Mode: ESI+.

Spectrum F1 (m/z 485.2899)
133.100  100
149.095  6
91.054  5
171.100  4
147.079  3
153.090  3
[M+H]+ of C29H40O6; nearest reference CCCc1ccc(C2OC(C(O)CO)C3OC(c4ccc(CCC)cc4)OC(CCC)C3O2)cc1, or a close isomer. (Benzene and substituted derivatives). RT = 3.2 min Energy setting: 27.
Annotated peaks: m/z 153.090 C9H13O2+; m/z 149.095 C10H13O+; m/z 147.079 C10H11O+; m/z 133.100 C10H13+; m/z 91.054 C7H7+

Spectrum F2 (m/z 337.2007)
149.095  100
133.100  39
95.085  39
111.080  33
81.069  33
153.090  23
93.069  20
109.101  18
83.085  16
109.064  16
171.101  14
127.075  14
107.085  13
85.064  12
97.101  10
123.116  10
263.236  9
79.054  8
Tentative composition C19H29O5+. Possibly formed in the source. (p = 0.89). RT = 4.3 min Energy setting: 27.
Annotated peaks: m/z 171.101 C9H15O3+ loss of C10H14O2; m/z 153.090 C9H13O2+ loss of C10H16O3; m/z 149.095 C10H13O+ loss of C9H16O4; m/z 133.100 C10H13+; m/z 127.075 C7H11O2+; m/z 123.116 C9H15+; m/z 111.080 C7H11O+; m/z 109.101 C8H13+; m/z 109.064 C7H9O+; m/z 107.085 C8H11+; m/z 97.101 C7H13+; m/z 95.085 C7H11+; m/z 93.069 C7H9+; m/z 85.064 C5H9O+; m/z 83.085 C6H11+; m/z 81.069 C6H9+; m/z 79.054 C6H7+

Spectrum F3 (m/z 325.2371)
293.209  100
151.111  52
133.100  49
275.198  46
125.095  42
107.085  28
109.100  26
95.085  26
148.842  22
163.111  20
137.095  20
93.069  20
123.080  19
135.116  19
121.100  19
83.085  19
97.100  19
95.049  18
Composition C19H33O4+; not identified further. (p = 1.00). RT = 3.1 min Energy setting: 27.
Annotated peaks: m/z 293.209 C18H29O3+ loss of CH4O; m/z 275.198 C18H27O2+ loss of CH6O2; m/z 163.111 C11H15O+ loss of C8H18O3; m/z 151.111 C10H15O+ loss of C9H18O3; m/z 137.095 C9H13O+ loss of C10H20O3; m/z 135.116 C10H15+ loss of C9H18O4; m/z 133.100 C10H13+ loss of C9H20O4; m/z 125.095 C8H13O+; m/z 123.080 C8H11O+; m/z 121.100 C9H13+; m/z 109.100 C8H13+; m/z 107.085 C8H11+; m/z 97.100 C7H13+; m/z 95.085 C7H11+; m/z 95.049 C6H7O+; m/z 93.069 C7H9+; m/z 83.085 C6H11+

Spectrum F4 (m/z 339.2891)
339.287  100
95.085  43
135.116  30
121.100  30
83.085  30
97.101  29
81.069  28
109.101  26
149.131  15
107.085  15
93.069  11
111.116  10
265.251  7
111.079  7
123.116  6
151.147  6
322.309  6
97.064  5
Composition C21H39O3+; not identified further. Class: Glycerolipids. Possibly formed in the source. (p = 1.00). RT = 2.6 min Energy setting: 27.
Annotated peaks: m/z 339.287 C21H39O3+ (precursor); m/z 265.251 C18H33O+ loss of C3H6O2; m/z 151.147 C11H19+ loss of C10H20O3; m/z 149.131 C11H17+ loss of C10H22O3; m/z 135.116 C10H15+; m/z 123.116 C9H15+; m/z 121.100 C9H13+; m/z 111.116 C8H15+; m/z 111.079 C7H11O+; m/z 109.101 C8H13+; m/z 107.085 C8H11+; m/z 97.101 C7H13+; m/z 97.064 C6H9O+; m/z 95.085 C7H11+; m/z 93.069 C7H9+; m/z 83.085 C6H11+; m/z 81.069 C6H9+

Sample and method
Organism or sample type: Helicoverpa armigera
Instrument: Thermo Fusion Tribrid Orbitrap
This injection: treatment: artificial diet (control); material: whole larvae; method: positive mode; medium: artificial diet; time: early response (0.5-6 h); chromatography: Reversed phase; ACQUITY UPLC HSS T3 (100 x 2.1mm,1.8um)
Title: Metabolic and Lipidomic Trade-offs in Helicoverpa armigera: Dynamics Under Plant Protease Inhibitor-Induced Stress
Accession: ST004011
